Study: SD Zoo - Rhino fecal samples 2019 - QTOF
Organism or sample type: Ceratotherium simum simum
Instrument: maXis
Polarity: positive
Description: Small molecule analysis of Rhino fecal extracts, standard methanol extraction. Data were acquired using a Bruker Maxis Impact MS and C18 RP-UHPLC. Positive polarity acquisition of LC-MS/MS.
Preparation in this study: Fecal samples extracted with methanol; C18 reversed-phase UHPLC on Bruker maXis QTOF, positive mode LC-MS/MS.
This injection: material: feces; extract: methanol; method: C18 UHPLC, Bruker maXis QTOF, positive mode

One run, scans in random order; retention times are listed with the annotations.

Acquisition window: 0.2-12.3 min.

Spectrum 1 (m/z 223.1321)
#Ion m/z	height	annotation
123.0796	100.0	C8H11O+
107.0844	72.9	C8H11+
95.0853	62.9	C7H11+
135.1161	62.0	C10H15+ (loss of C3H4O3)
105.0700	32.6	C8H9+
119.0851	29.8	C9H11+
91.0539	29.2	C7H7+
159.1171	27.7	C12H15+ (loss of CH2O2 + H2O)
177.1272	25.7	C12H17O+ (loss of CH2O2)
93.0682	24.4	C7H9+
135.0789	22.9	C9H11O+ (loss of C4H8O2)
108.0554	22.6
133.1007	18.9	C10H13+ (loss of C3H6O3)
178.0749	18.5
ID: The ion is C13H19O3+. Confidence 1.00. RT = 3.3 min

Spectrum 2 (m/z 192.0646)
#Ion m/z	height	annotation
146.0594	100.0	C9H8NO+ (loss of CH2O2)
128.0489	90.2	C9H6N+ (loss of CH2O2 + H2O)
107.0460	13.8
135.0438	12.9
147.0596	12.9
118.0642	11.8	C8H8N+ (loss of C2H2O3)
132.0410	10.9
122.0621	8.8
91.0544	8.1	C7H7+
129.0495	7.2
107.0730	6.6
150.0922	5.4
117.0575	4.9
109.1002	4.5
ID: Tentative: (2-oxo-2,3-dihydro-1H-indol-3-yl)acetic acid (C10H9NO3, [M+H]+), O=C(O)CC1C(O)=Nc2ccccc21, or a close isomer. Could also be 2-oxo-1,2,3,4-tetrahydroquinoline-4-carboxylic acid (O=C1CC(C(=O)O)c2ccccc2N1). (Organoheterocyclic compounds / Indoles and derivatives). RT = 2.6 min

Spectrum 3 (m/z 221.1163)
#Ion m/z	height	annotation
147.1163	100.0	C11H15+ (loss of C2H2O3)
119.0844	84.1	C9H11+
105.0689	62.5	C8H9+
175.1098	50.8	C12H15O+ (loss of CH2O2)
121.0642	44.2	C8H9O+
160.0875	40.7
133.1007	33.4	C10H13+ (loss of C3H4O3)
91.0534	30.3	C7H7+
107.0835	27.5	C8H11+
145.0642	27.0	C10H9O+ (loss of C3H8O2)
142.0769	25.9
117.0683	25.8	C9H9+
135.0792	23.0	C9H11O+ (loss of C4H6O2)
161.0941	22.4	C11H13O+ (loss of C2H4O2)
ID: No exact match. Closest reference: 7,8-dihydroxy-3,5,7-trimethyl-8H-isochromen-6-one, CC1=CC2=C(C)C(=O)C(C)(O)C(O)C2=CO1 ([M+H]+ 223.0965), shifted by -1.9793 (+CH2 -O). (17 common, 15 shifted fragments) So [M+H]+ of C13H16O3. The link is tentative. RT = 3.0 min

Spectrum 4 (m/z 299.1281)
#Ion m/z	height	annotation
107.0478	100.0	C7H7O+
161.0581	81.0	C10H9O2+
133.0637	74.5	C9H9O+
145.0636	57.5	C10H9O+
263.1072	46.6
179.0706	45.2	C10H11O3+
239.1078	34.8
105.0684	21.1	C8H9+
187.0739	20.1	C12H11O2+
281.1182	16.8
245.0958	15.4	C18H13O+ (loss of 3 H2O)
225.0883	12.0	C15H13O2+ (loss of C3H6O2)
159.0794	11.7	C11H11O+
257.0828	10.8
ID: The ion is C18H19O4+. Confidence 1.00. RT = 3.6 min

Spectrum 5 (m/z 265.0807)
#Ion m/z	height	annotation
177.0645	100.0	C9H9N2O2+ (loss of C3H4O3)
221.0549	91.1	C10H9N2O4+ (loss of C2H4O)
247.0713	69.7	C12H11N2O4+ (loss of H2O)
203.0430	41.0	C10H7N2O3+ (loss of C2H6O2)
219.0760	26.9	C11H11N2O3+ (loss of CH2O2)
157.0375	20.3	C9H5N2O+
133.0761	19.6	C8H9N2+
120.0807	19.5	C8H10N+
148.0393	19.0	C8H6NO2+
147.0902	16.8	C9H11N2+
204.0474	10.0
222.0572	9.7
178.0677	8.1
248.0717	7.9
ID: C12H13N2O5+; most likely C12H12N2O5 as [M+H]+. No structure assigned. Likely class: Diazanaphthalenes. Confidence 0.99. RT = 2.4 min.
Chance of each structure for C12H12N2O5 [M+H]+: temodox, Cc1c(C(=O)OCCO)[n+]([O-])c2ccccc2[n+]1[O-] (45%); other (55%)

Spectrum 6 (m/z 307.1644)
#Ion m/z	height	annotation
164.0695	100.0	C9H10NO2+
136.0754	56.2	C8H10NO+
138.0903	49.0	C8H12NO+
247.0763	21.1
152.0684	16.7	C8H10NO2+
124.0750	13.0	C7H10NO+
165.0733	8.7
166.0832	8.2	C9H12NO2+
137.0769	7.3
147.0806	7.2	C10H11O+
119.0884	7.1
183.0809	7.0
219.0791	6.9
265.0842	6.9
ID: The ion is C16H23N2O4+. Confidence 0.99. RT = 3.5 min

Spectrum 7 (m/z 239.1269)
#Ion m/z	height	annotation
147.1152	100.0	C11H15+ (loss of C2H4O4)
119.0842	58.4	C9H11+
105.0687	41.0	C8H9+
175.1106	38.9	C12H15O+ (loss of CH2O2 + H2O)
133.1004	35.6	C10H13+
121.0639	30.6	C8H9O+
160.0873	29.8
107.0845	25.8	C8H11+
123.0789	22.2	C8H11O+
91.0535	20.8	C7H7+
157.1000	20.6	C12H13+ (loss of CH6O4)
142.0757	19.9
161.0928	18.2
145.0649	17.7	C10H9O+ (loss of C3H10O3)
ID: C13H19O4+; most likely C13H18O4 as [M+H]+. No structure assigned. Confidence 0.97. RT = 3.0 min

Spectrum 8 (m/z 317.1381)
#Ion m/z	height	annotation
133.0632	100.0	C9H9O+
107.0480	64.7	C7H7O+
145.0634	55.2	C10H9O+
161.0586	53.6	C10H9O2+
239.1053	24.4	C16H15O2+ (loss of C2H6O3)
187.0747	22.1	C12H11O2+
179.0698	22.0	C10H11O3+
263.1064	21.9	C18H15O2+ (loss of 3 H2O)
281.1152	20.6	C18H17O3+ (loss of 2 H2O)
159.0791	17.9	C11H11O+
134.0673	8.8
146.0669	8.8
221.0962	8.7	C16H13O+ (loss of C2H8O4)
105.0684	7.8	C8H9+
ID: C18H21O5+; most likely C18H20O5 as [M+H]+. No structure assigned. Confidence 0.94. RT = 3.6 min

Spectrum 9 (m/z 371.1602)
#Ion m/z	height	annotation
174.0535	100.0	C10H8NO2+
146.0585	39.9	C9H8NO+
159.0678	26.2
175.0590	14.3
149.0595	14.0	C9H9O2+
354.1308	13.6	C20H20NO5+ (loss of NH3)
147.0633	12.9
318.1137	10.9
336.1187	10.9	C20H18NO4+ (loss of H2O + NH3)
294.1118	9.7	C18H16NO3+ (loss of C2H7NO2)
86.0958	7.6	C5H12N+
276.1014	7.2	C18H14NO2+ (loss of C2H9NO3)
158.0587	7.0	C10H8NO+
259.0951	6.0	C15H15O4+
ID: The ion is C20H23N2O5+. Confidence 0.90. RT = 3.2 min

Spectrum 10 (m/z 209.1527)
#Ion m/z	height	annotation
107.0842	100.0	C8H11+
93.0687	46.5	C7H9+
91.0532	43.2	C7H7+
121.1001	37.8	C9H13+ (loss of C4H8O2)
79.0523	24.5	C6H7+
105.0692	22.3	C8H9+
163.1455	18.4	C12H19+ (loss of CH2O2)
95.0840	16.9	C7H11+
81.0691	15.2	C6H9+
109.0996	12.8	C8H13+
153.0912	11.6	C9H13O2+ (loss of C4H8)
111.0797	9.6	C7H11O+ (loss of C6H10O)
77.0387	8.7	C6H5+
119.0829	8.5	C9H11+ (loss of C4H10O2)
ID: The ion is C13H21O2+. Confidence 1.00. RT = 3.3 min

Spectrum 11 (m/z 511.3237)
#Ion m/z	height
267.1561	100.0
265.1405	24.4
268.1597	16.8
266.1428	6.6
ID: The ion is C26H48NaO8+. Confidence 0.98. RT = 3.3 min

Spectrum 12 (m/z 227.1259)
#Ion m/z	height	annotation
121.1001	100.0	C9H13+
135.1166	36.7	C10H15+ (loss of C2H4O4)
163.1110	33.7	C11H15O+ (loss of CH2O2 + H2O)
131.0854	26.8	C10H11+ (loss of C2H8O4)
93.0687	24.8	C7H9+
119.0840	24.0	C9H11+
149.0948	23.7	C10H13O+ (loss of C2H6O3)
145.1004	23.0	C11H13+ (loss of CH6O4)
105.0690	19.3	C8H9+
107.0834	16.5	C8H11+
122.1043	10.9
79.0536	9.3	C6H7+
133.0997	7.6	C10H13+ (loss of C2H6O4)
91.0536	7.3	C7H7+
ID: C12H19O4+; most likely C12H18O4 as [M+H]+. No structure assigned. Confidence 0.93. RT = 3.0 min.
Chance of each structure for C12H18O4 [M+H]+: 12-hydroxyjasmonic acid, O=C(O)CC1CCC(=O)C1CC=CCCO (16%); 5-[4-(5-oxooxolan-2-yl)butyl]oxolan-2-one, O=C1CCC(CCCCC2CCC(=O)O2)O1 (10%); 3-(2-oxo-1-oxaspiro[4.5]decan-4-yl)propanoic acid, O=C(O)CCC1CC(=O)OC12CCCCC2 (3%); other (71%)
